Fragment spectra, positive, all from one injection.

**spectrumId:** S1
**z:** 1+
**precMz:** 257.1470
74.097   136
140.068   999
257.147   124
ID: Ion formula C10H22N2NaO4+; adduct and structure open. (p = 0.96). Elutes at 0.3 min.
Annotated peaks: 74.097 = C4H12N+ (loss of C6H10NNaO4); 140.068 = C5H11NNaO2+ (loss of C5H11NO2); 257.147 = C10H22N2NaO4+ (precursor)

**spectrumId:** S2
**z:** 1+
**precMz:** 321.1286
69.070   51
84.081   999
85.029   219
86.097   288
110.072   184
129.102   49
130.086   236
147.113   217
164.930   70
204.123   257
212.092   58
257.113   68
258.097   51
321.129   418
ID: Ion C12H21N2O8+, likely [M+H]+ of C12H20N2O8; structure open. Class: Carboxylic acids and derivatives. (p = 1.00). Elutes at 0.5 min.
Annotated peaks: 69.070 = C5H9+; 84.081 = C5H10N+; 85.029 = C4H5O2+; 86.097 = C5H12N+; 129.102 = C6H13N2O+ (loss of C6H8O7); 130.086 = C6H12NO2+ (loss of C6H9NO6); 147.113 = C6H15N2O2+ (loss of C6H6O6); 204.123 = C9H18NO4+ (loss of C3H3NO4); 212.092 = C10H14NO4+ (loss of C2H7NO4); 257.113 = C11H17N2O5+ (loss of CH2O2 + H2O); 321.129 = C12H21N2O8+ (precursor)
Chance of each structure for C12H20N2O8 [M+H]+: NC(CCCCNC(=O)C(O)(CC(=O)O)CC(=O)O)C(=O)O 18%; NCCCCC(NC(=O)C(O)(CC(=O)O)CC(=O)O)C(=O)O (in silico) 4%; NCCCCC(N)C(=O)OC(=O)CC(O)(CC(=O)O)C(=O)O 4%; other 74%

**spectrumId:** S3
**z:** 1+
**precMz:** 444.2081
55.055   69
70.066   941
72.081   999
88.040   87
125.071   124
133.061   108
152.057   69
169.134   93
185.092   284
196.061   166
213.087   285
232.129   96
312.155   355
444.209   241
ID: Ion C18H30N5O8+, likely [M+H]+ of C18H29N5O8; structure open. (p = 0.99). Elutes at 0.5 min.
Annotated peaks: 55.055 = C4H7+; 70.066 = C4H8N+; 72.081 = C4H10N+; 88.040 = C3H6NO2+; 125.071 = C6H9N2O+; 133.061 = C4H9N2O3+; 152.057 = C5H6N5O+; 169.134 = C9H17N2O+; 185.092 = C8H13N2O3+; 196.061 = C9H10NO4+; 312.155 = C14H22N3O5+ (loss of C4H8N2O3); 444.209 = C18H30N5O8+ (precursor)
Chance of each structure for C18H29N5O8 [M+H]+: CC(C)C(NC(=O)C1CCCN1C(=O)C(N)CC(=O)O)C(=O)NC(CC(N)=O)C(=O)O (in silico) 18%; other 82%

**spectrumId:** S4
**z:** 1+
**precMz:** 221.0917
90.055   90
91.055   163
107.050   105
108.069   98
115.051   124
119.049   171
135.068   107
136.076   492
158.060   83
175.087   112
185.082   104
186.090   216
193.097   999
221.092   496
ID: Best ion formula, uncertain: C11H13N2O3+. (p = 0.71). Elutes at 0.7 min.
Annotated peaks: 90.055 = C3H8NO2+ (loss of C8H5NO); 91.055 = C7H7+ (loss of C4H6N2O3); 107.050 = C7H7O+ (loss of C4H6N2O2); 115.051 = C4H7N2O2+ (loss of C7H6O); 119.049 = C8H7O+ (loss of C3H6N2O2); 135.068 = C8H9NO+•; 136.076 = C8H10NO+ (loss of C3H3NO2); 158.060 = C10H8NO+ (loss of CH5NO2); 175.087 = C10H11N2O+ (loss of CH2O2); 193.097 = C10H13N2O2+ (loss of CO); 221.092 = C11H13N2O3+ (precursor)
Chance of each structure for C11H12N2O3 [M+H]+: O=C1CNC(=O)C(Cc2ccc(O)cc2)N1 21%; other 79%

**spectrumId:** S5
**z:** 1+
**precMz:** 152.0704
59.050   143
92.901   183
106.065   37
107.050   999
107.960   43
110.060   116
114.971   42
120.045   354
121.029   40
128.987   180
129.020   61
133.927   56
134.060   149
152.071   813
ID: Ion formula C8H10NO2+; adduct and structure open. (p = 1.00). Elutes at 0.8 min.
Annotated peaks: 59.050 = C3H7O+ (loss of C5H3NO); 107.050 = C7H7O+ (loss of CH3NO); 110.060 = C6H8NO+ (loss of C2H2O); 120.045 = C7H6NO+ (loss of CH4O); 121.029 = C7H5O2+ (loss of CH5N); 134.060 = C8H8NO+ (loss of H2O); 152.071 = C8H10NO2+ (precursor)

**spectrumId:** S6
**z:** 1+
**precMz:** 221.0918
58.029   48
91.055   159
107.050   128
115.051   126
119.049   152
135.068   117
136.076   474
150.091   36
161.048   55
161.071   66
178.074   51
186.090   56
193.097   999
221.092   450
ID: Best ion formula, uncertain: C11H13N2O3+. (p = 0.71). Elutes at 1.6 min.
Annotated peaks: 58.029 = C2H4NO+ (loss of C9H9NO2); 91.055 = C7H7+ (loss of C4H6N2O3); 107.050 = C7H7O+ (loss of C4H6N2O2); 115.051 = C4H7N2O2+ (loss of C7H6O); 119.049 = C8H7O+ (loss of C3H6N2O2); 135.068 = C8H9NO+•; 136.076 = C8H10NO+ (loss of C3H3NO2); 161.071 = C9H9N2O+ (loss of C2H4O2); 193.097 = C10H13N2O2+ (loss of CO); 221.092 = C11H13N2O3+ (precursor)

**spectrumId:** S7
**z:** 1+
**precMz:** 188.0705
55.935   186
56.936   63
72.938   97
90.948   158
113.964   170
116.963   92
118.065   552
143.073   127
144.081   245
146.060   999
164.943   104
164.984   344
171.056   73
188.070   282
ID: Ion formula C11H10NO2+; adduct and structure open. (p = 1.00). Elutes at 2.0 min.
Annotated peaks: 118.065 = C8H8N+ (loss of C3H2O2); 143.073 = C10H9N+•; 144.081 = C10H10N+ (loss of CO2); 146.060 = C9H8NO+ (loss of C2H2O); 188.070 = C11H10NO2+ (precursor)

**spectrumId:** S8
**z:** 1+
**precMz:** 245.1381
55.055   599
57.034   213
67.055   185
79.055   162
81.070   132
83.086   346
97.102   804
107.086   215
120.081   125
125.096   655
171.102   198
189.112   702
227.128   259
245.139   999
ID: Ion C12H21O5+; neutral C12H20O5, RDBE 3; structure open. Elutes at 2.4 min.
Annotated peaks: 55.055 = C4H7+ (loss of C8H14O5); 57.034 = C3H5O+ (loss of C9H16O4); 67.055 = C5H7+ (loss of C7H14O5); 79.055 = C6H7+ (loss of C6H14O5); 81.070 = C6H9+ (loss of C6H12O5); 83.086 = C6H11+ (loss of C6H10O5); 97.102 = C7H13+ (loss of C5H8O5); 107.086 = C8H11+ (loss of C4H10O5); 125.096 = C8H13O+ (loss of C4H8O4); 171.102 = C9H15O3+ (loss of C3H6O2); 189.112 = C9H17O4+ (loss of C3H4O); 227.128 = C12H19O4+ (loss of H2O); 245.139 = C12H21O5+ (precursor)

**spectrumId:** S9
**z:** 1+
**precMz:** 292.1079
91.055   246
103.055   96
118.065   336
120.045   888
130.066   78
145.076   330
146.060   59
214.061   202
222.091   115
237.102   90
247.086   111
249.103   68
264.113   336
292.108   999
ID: Ion formula C17H14N3O2+; adduct and structure open. (p = 0.98). Elutes at 2.4 min.
Annotated peaks: 91.055 = C7H7+; 103.055 = C8H7+ (loss of C9H7N3O2); 118.065 = C8H8N+ (loss of C9H6N2O2); 120.045 = C7H6NO+ (loss of C10H8N2O); 130.066 = C9H8N+ (loss of C8H6N2O2); 145.076 = C9H9N2+ (loss of C8H5NO2); 146.060 = C9H8NO+ (loss of C8H6N2O); 214.061 = C11H8N3O2+ (loss of C6H6); 222.091 = C15H12NO+ (loss of C2H2N2O); 249.103 = C16H13N2O+ (loss of HNCO); 264.113 = C16H14N3O+ (loss of CO); 292.108 = C17H14N3O2+ (precursor)

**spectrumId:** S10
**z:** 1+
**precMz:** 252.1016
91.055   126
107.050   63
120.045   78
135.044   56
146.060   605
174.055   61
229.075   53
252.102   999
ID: Ion formula C16H14NO2+; adduct and structure open. (p = 0.99). Elutes at 2.5 min.
Annotated peaks: 91.055 = C7H7+ (loss of C9H7NO2); 107.050 = C7H7O+ (loss of C9H7NO); 120.045 = C7H6NO+ (loss of C9H8O); 135.044 = C8H7O2+ (loss of C8H7N); 146.060 = C9H8NO+ (loss of C7H6O); 174.055 = C10H8NO2+ (loss of C6H6); 252.102 = C16H14NO2+ (precursor)

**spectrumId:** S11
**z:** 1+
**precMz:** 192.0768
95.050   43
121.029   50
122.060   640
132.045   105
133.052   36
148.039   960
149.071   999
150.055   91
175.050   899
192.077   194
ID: Best ion formula, uncertain: C9H10N3O2+. (p = 0.77). Elutes at 2.5 min.
Annotated peaks: 95.050 = C6H7O+ (loss of C3H3N3O); 121.029 = C7H5O2+ (loss of C2H5N3); 122.060 = C7H8NO+ (loss of C2H2N2O); 132.045 = C8H6NO+ (loss of CH4N2O); 148.039 = C8H6NO2+ (loss of CH4N2); 149.071 = C8H9N2O+ (loss of HNCO); 150.055 = C8H8NO2+ (loss of CH2N2); 175.050 = C9H7N2O2+ (loss of NH3); 192.077 = C9H10N3O2+ (precursor)
Chance of each structure for C9H9N3O2 [M+H]+: 4-amino-5-(4-hydroxyphenyl)-1,5-dihydroimidazol-2-one, NC1=NC(=O)NC1c1ccc(O)cc1 39%; other 61%

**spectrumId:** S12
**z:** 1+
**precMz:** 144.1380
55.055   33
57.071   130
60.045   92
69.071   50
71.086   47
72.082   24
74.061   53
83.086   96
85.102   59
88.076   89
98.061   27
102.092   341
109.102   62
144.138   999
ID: Ion formula C8H18NO+; adduct and structure open. (p = 1.00). Elutes at 2.6 min.
Annotated peaks: 55.055 = C4H7+ (loss of C4H11NO); 57.071 = C4H9+ (loss of C4H9NO); 60.045 = C2H6NO+ (loss of C6H12); 69.071 = C5H9+ (loss of C3H9NO); 71.086 = C5H11+ (loss of C3H7NO); 72.082 = C4H10N+ (loss of C4H8O); 74.061 = C3H8NO+ (loss of C5H10); 83.086 = C6H11+ (loss of C2H7NO); 85.102 = C6H13+ (loss of C2H5NO); 88.076 = C4H10NO+ (loss of C4H8); 102.092 = C5H12NO+ (loss of C3H6); 109.102 = C8H13+ (loss of H2O + NH3); 144.138 = C8H18NO+ (precursor)

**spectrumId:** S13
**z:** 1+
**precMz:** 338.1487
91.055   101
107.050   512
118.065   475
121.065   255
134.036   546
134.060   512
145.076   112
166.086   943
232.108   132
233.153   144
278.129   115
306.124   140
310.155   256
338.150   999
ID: Formula only (level 4): C19H19N3O3, [M+H]+. Elutes at 2.6 min.
Annotated peaks: 91.055 = C7H7+; 107.050 = C7H7O+; 118.065 = C8H8N+; 121.065 = C8H9O+; 134.060 = C8H8NO+; 145.076 = C9H9N2+ (loss of C10H11NO3); 166.086 = C9H12NO2+ (loss of C10H8N2O); 232.108 = C12H14N3O2+ (loss of C7H6O); 306.124 = C18H16N3O2+ (loss of CH4O); 338.150 = C19H20N3O3+ (precursor)

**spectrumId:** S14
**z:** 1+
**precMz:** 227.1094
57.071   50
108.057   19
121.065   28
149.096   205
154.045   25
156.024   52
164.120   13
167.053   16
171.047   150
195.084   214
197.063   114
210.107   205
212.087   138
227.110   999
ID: Ion C12H19O2S+, likely [M+H]+ of C12H18O2S; structure open. Class: Benzene and substituted derivatives. (p = 0.94). Elutes at 2.6 min.
Annotated peaks: 57.071 = C4H9+ (loss of C8H10O2S); 121.065 = C8H9O+ (loss of C4H10OS); 149.096 = C10H13O+ (loss of C2H6OS); 154.045 = C8H10OS+•; 156.024 = C7H8O2S+•; 167.053 = C9H11OS+ (loss of C3H8O); 171.047 = C8H11O2S+ (loss of C4H8); 195.084 = C11H15OS+ (loss of CH4O); 197.063 = C10H13O2S+ (loss of C2H6); 210.107 = C12H18OS+•; 212.087 = C11H16O2S+•; 227.110 = C12H19O2S+ (precursor)

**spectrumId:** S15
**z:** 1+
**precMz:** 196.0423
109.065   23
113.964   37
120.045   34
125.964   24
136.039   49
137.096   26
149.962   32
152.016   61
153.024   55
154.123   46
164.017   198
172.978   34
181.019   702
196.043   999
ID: Ion C9H10NO2S+, likely [M+H]+ of C9H9NO2S; structure open. (p = 0.81). Elutes at 2.6 min.
Annotated peaks: 120.045 = C7H6NO+ (loss of C2H4OS); 136.039 = C7H6NO2+ (loss of C2H4S); 152.016 = C7H6NOS+ (loss of C2H4O); 164.017 = C8H6NOS+ (loss of CH4O); 181.019 = C8H7NO2S+•; 196.043 = C9H10NO2S+ (precursor)

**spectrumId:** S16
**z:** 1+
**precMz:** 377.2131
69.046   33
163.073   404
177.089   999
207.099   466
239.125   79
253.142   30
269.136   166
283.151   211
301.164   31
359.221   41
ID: Level 2: C14H28N6O6 | [M+H]+ | n1c(N(CO)COC)nc(N(COC)COC)nc1N(COC)COC. Elutes at 2.6 min.
Annotated peaks: 239.125 = C8H19N2O6+ (loss of C6H10N4); 283.151 = C11H19N6O3+ (loss of C3H10O3)

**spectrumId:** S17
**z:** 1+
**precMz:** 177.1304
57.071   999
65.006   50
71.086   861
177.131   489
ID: Ion C9H21OS+, likely [M+H]+ of C9H20OS; structure open. (p = 0.93). Elutes at 2.6 min.
Annotated peaks: 57.071 = C4H9+ (loss of C5H12OS); 65.006 = CH5OS+ (loss of C8H16); 71.086 = C5H11+ (loss of C4H10OS); 177.131 = C9H21OS+ (precursor)

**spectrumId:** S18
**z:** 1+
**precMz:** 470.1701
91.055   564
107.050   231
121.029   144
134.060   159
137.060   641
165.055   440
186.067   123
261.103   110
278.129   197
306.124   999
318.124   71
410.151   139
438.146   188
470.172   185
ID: Ion formula C27H24N3O5+; adduct and structure open. (p = 0.95). Elutes at 2.7 min.
Annotated peaks: 91.055 = C7H7+; 107.050 = C7H7O+; 121.029 = C7H5O2+; 134.060 = C8H8NO+; 137.060 = C8H9O2+; 165.055 = C9H9O3+; 186.067 = C10H8N3O+; 261.103 = C17H13N2O+; 278.129 = C17H16N3O+ (loss of C10H8O4); 306.124 = C18H16N3O2+ (loss of C9H8O3); 318.124 = C19H16N3O2+ (loss of C8H8O3); 410.151 = C25H20N3O3+ (loss of C2H4O2); 438.146 = C26H20N3O4+ (loss of CH4O); 470.172 = C27H24N3O5+ (precursor)
Chance of each structure for C27H23N3O5 [M+H]+: COC(c1ccc(O)cc1)C1(O)N=C2C(Cc3ccccc3)=NC(c3ccc(O)cc3)=CN2C1=O (in silico) 15%; COOC1(Cc2ccc(O)cc2)N=C2C(Cc3ccccc3)=NC(c3ccc(O)cc3)=CN2C1=O 3%; other 82%

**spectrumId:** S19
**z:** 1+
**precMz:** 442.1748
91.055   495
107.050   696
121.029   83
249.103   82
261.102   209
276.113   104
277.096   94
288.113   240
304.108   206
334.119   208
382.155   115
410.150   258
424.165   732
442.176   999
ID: Ion formula C26H24N3O4+; adduct and structure open. (p = 0.92). Elutes at 2.7 min.
Annotated peaks: 91.055 = C7H7+; 107.050 = C7H7O+; 121.029 = C7H5O2+; 249.103 = C16H13N2O+ (loss of C10H11NO3); 261.102 = C17H13N2O+ (loss of C9H11NO3); 276.113 = C17H14N3O+ (loss of C9H10O3); 288.113 = C18H14N3O+ (loss of C8H10O3); 334.119 = C19H16N3O3+ (loss of C7H8O); 382.155 = C24H20N3O2+ (loss of C2H4O2); 410.150 = C25H20N3O3+ (loss of CH4O); 424.165 = C26H22N3O3+ (loss of H2O); 442.176 = C26H24N3O4+ (precursor)

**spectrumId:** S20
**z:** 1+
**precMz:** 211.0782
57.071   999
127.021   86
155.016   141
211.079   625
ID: Ion formula C11H15O2S+; adduct and structure open. (p = 0.99). Elutes at 2.8 min.
Annotated peaks: 57.071 = C4H9+ (loss of C7H6O2S); 127.021 = C6H7OS+ (loss of C5H8O); 155.016 = C7H7O2S+ (loss of C4H8); 211.079 = C11H15O2S+ (precursor)

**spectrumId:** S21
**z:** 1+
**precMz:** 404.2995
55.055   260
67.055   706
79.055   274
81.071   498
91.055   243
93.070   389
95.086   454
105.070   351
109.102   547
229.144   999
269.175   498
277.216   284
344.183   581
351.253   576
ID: Ion C21H42NO6+, likely [M+NH4]+ of C21H38O6; structure open. (p = 0.97). Elutes at 2.8 min.
Annotated peaks: 55.055 = C4H7+; 67.055 = C5H7+; 79.055 = C6H7+; 81.071 = C6H9+; 91.055 = C7H7+; 93.070 = C7H9+; 95.086 = C7H11+; 105.070 = C8H9+; 109.102 = C8H13+; 229.144 = C12H21O4+ (loss of C9H21NO2); 277.216 = C18H29O2+ (loss of C3H13NO4)

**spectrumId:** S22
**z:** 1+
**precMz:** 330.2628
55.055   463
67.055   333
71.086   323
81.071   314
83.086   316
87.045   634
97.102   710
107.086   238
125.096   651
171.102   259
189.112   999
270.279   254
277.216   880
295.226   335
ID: Ion formula C18H36NO4+; adduct and structure open. (p = 1.00). Elutes at 2.8 min.
Annotated peaks: 55.055 = C4H7+; 67.055 = C5H7+; 71.086 = C5H11+; 81.071 = C6H9+; 83.086 = C6H11+; 87.045 = C4H7O2+; 97.102 = C7H13+; 107.086 = C8H11+; 125.096 = C8H13O+; 171.102 = C9H15O3+ (loss of C9H21NO); 189.112 = C9H17O4+ (loss of C9H19N); 277.216 = C18H29O2+ (loss of 2 H2O + NH3)

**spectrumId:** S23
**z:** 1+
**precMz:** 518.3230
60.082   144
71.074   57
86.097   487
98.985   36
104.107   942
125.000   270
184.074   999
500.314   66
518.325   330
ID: Ion formula C24H50NNaO7P+; adduct and structure open. Another ion of the same compound would help confirm this. (p = 0.93). Elutes at 2.8 min.
Annotated peaks: 60.082 = C3H10N+; 86.097 = C5H12N+; 104.107 = C5H14NO+; 500.314 = C24H48NNaO6P+ (loss of H2O); 518.325 = C24H50NNaO7P+ (precursor)

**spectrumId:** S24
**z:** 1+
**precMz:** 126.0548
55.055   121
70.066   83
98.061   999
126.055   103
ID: Ion formula C6H8NO2+; adduct and structure open. (p = 0.99). Elutes at 2.9 min.
Annotated peaks: 55.055 = C4H7+ (loss of C2HNO2); 70.066 = C4H8N+ (loss of C2O2); 98.061 = C5H8NO+ (loss of CO); 126.055 = C6H8NO2+ (precursor)

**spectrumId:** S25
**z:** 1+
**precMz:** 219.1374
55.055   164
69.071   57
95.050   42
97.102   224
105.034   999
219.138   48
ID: Ion formula C14H19O2+; adduct and structure open. Class: Benzene and substituted derivatives. (p = 0.99). Elutes at 2.9 min.
Annotated peaks: 55.055 = C4H7+ (loss of C10H12O2); 69.071 = C5H9+ (loss of C9H10O2); 95.050 = C6H7O+ (loss of C8H12O); 97.102 = C7H13+ (loss of C7H6O2); 105.034 = C7H5O+ (loss of C7H14O); 219.138 = C14H19O2+ (precursor)

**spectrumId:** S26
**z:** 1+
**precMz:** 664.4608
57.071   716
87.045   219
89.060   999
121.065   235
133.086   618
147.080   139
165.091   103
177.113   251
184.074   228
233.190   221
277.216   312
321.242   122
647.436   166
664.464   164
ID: Ion formula C34H66NO11+; adduct and structure open. (p = 1.00). Elutes at 3.0 min.
Annotated peaks: 57.071 = C4H9+; 87.045 = C4H7O2+; 89.060 = C4H9O2+; 121.065 = C8H9O+; 133.086 = C6H13O3+; 147.080 = C10H11O+; 165.091 = C10H13O2+; 177.113 = C8H17O4+; 184.074 = C9H12O4+•; 233.190 = C16H25O+; 277.216 = C18H29O2+; 647.436 = C34H63O11+ (loss of NH3); 664.464 = C34H66NO11+ (precursor)

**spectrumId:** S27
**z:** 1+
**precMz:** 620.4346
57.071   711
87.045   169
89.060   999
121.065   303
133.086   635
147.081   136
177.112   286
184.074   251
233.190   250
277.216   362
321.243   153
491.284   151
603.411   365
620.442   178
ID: Ion formula C32H62NO10+; adduct and structure open. (p = 1.00). Elutes at 3.0 min.
Annotated peaks: 57.071 = C4H9+; 87.045 = C4H7O2+; 89.060 = C4H9O2+; 121.065 = C8H9O+; 133.086 = C6H13O3+; 147.081 = C10H11O+; 177.112 = C8H17O4+; 184.074 = C9H12O4+•; 233.190 = C16H25O+; 277.216 = C18H29O2+; 321.243 = C20H33O3+; 603.411 = C32H59O10+ (loss of NH3); 620.442 = C32H62NO10+ (precursor)

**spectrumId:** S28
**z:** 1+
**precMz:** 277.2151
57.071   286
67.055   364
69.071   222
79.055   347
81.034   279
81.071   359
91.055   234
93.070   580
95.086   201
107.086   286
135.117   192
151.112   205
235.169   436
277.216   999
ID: Ion formula C18H29O2+; adduct and structure open. May be an in-source fragment. (p = 1.00). Elutes at 3.0 min.
Annotated peaks: 57.071 = C4H9+; 67.055 = C5H7+; 69.071 = C5H9+; 79.055 = C6H7+ (loss of C12H22O2); 81.034 = C5H5O+ (loss of C13H24O); 81.071 = C6H9+ (loss of C12H20O2); 91.055 = C7H7+ (loss of C11H22O2); 93.070 = C7H9+ (loss of C11H20O2); 95.086 = C7H11+ (loss of C11H18O2); 107.086 = C8H11+ (loss of C10H18O2); 135.117 = C10H15+ (loss of C8H14O2); 151.112 = C10H15O+ (loss of C8H14O); 235.169 = C15H23O2+ (loss of C3H6); 277.216 = C18H29O2+ (precursor)

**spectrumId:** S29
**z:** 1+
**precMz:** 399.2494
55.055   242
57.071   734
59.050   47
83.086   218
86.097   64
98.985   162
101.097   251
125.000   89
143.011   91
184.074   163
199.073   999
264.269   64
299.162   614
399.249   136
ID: C18H39O7P, seen as [M+H]+. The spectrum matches Tri(butoxyethyl)phosphate, CCCCOCCOP(=O)(OCCOCCCC)OCCOCCCC (MSI level 2). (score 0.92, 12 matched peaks). Elutes at 3.1 min.
Annotated peaks: 55.055 = C4H7+; 57.071 = C4H9+; 59.050 = C3H7O+; 83.086 = C6H11+; 98.985 = H4O4P+; 101.097 = C6H13O+; 125.000 = C2H6O4P+; 143.011 = C2H8O5P+; 199.073 = C6H16O5P+; 299.162 = C12H28O6P+ (loss of C6H12O); 399.249 = C18H40O7P+ (precursor)

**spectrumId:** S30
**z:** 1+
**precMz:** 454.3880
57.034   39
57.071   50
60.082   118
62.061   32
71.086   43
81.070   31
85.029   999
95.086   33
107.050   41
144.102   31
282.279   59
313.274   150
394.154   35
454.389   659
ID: Ion formula C27H52NO4+; adduct and structure open. Class: Fatty Acyls. (p = 1.00). Elutes at 3.1 min.
Annotated peaks: 57.071 = C4H9+; 60.082 = C3H10N+; 71.086 = C5H11+; 85.029 = C4H5O2+; 107.050 = C7H7O+; 282.279 = C18H36NO+ (loss of C9H16O3); 313.274 = C19H37O3+ (loss of C8H15NO); 454.389 = C27H52NO4+ (precursor)

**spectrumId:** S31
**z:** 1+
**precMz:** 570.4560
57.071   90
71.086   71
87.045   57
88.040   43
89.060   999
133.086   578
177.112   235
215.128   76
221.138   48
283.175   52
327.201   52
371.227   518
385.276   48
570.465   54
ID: Ion C29H64NO9+, likely [M+NH4]+ of C29H60O9; structure open. (p = 0.92). Elutes at 3.2 min.
Annotated peaks: 57.071 = C4H9+; 71.086 = C5H11+; 87.045 = C4H7O2+; 89.060 = C4H9O2+; 133.086 = C6H13O3+; 177.112 = C8H17O4+; 215.128 = C11H19O4+; 221.138 = C10H21O5+; 283.175 = C12H27O7+; 371.227 = C16H35O9+ (loss of C13H29N); 570.465 = C29H64NO9+ (precursor)
Chance of each structure for C29H60O9 [M+NH4]+: CCCCCCCCCCCC(C)OCCOCCOCCOCCOCCOCCOCCOCCO 26%; CCCCCCCCCCCCCOCCOCCOCCOCCOCCOCCOCCOCCO 14%; CCCCCCCCCCC(CC)OCCOCCOCCOCCOCCOCCOCCOCCO (in silico) 4%; CCCCCCC(CCCCCC)OCCOCCOCCOCCOCCOCCOCCOCCO (in silico) 3%; other 53%

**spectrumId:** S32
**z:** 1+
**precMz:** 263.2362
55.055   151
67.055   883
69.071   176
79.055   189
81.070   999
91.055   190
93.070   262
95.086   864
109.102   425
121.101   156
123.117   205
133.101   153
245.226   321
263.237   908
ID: Ion formula C18H31O+; adduct and structure open. May be an in-source fragment. (p = 1.00). Elutes at 3.2 min.
Annotated peaks: 55.055 = C4H7+; 67.055 = C5H7+ (loss of C13H24O); 69.071 = C5H9+ (loss of C13H22O); 79.055 = C6H7+ (loss of C12H24O); 81.070 = C6H9+ (loss of C12H22O); 91.055 = C7H7+ (loss of C11H24O); 93.070 = C7H9+ (loss of C11H22O); 95.086 = C7H11+ (loss of C11H20O); 109.102 = C8H13+ (loss of C10H18O); 121.101 = C9H13+ (loss of C9H18O); 123.117 = C9H15+ (loss of C9H16O); 133.101 = C10H13+ (loss of C8H18O); 245.226 = C18H29+ (loss of H2O); 263.237 = C18H31O+ (precursor)

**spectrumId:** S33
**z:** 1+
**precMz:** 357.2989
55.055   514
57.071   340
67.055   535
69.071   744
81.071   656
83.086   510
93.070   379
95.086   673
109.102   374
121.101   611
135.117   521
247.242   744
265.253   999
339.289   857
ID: [M+H]+ of MG 18:1, C21H40O4. (p = 0.98). Elutes at 3.3 min.
Annotated peaks: 55.055 = C4H7+; 57.071 = C4H9+; 67.055 = C5H7+; 69.071 = C5H9+; 81.071 = C6H9+; 83.086 = C6H11+; 93.070 = C7H9+; 95.086 = C7H11+; 109.102 = C8H13+; 121.101 = C9H13+; 135.117 = C10H15+; 247.242 = C18H31+ (loss of C3H10O4); 265.253 = C18H33O+ (loss of C3H8O3); 339.289 = C21H39O3+ (loss of H2O)

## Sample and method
Species: Mus musculus
Mass spectrometer: Q Exactive Plus
Study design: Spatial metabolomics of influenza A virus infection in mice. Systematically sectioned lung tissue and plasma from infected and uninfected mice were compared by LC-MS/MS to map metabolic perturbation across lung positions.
This injection: method: C8 reverse phase, positive polarity, ddMS2, Q Exactive Plus; latitude and longitude as deposited: 35.19 N, 97.44 W; material: lung tissue; treatment: influenza A virus infection; health: influenza; extract: methanol-water then dichloromethane-methanol
Project: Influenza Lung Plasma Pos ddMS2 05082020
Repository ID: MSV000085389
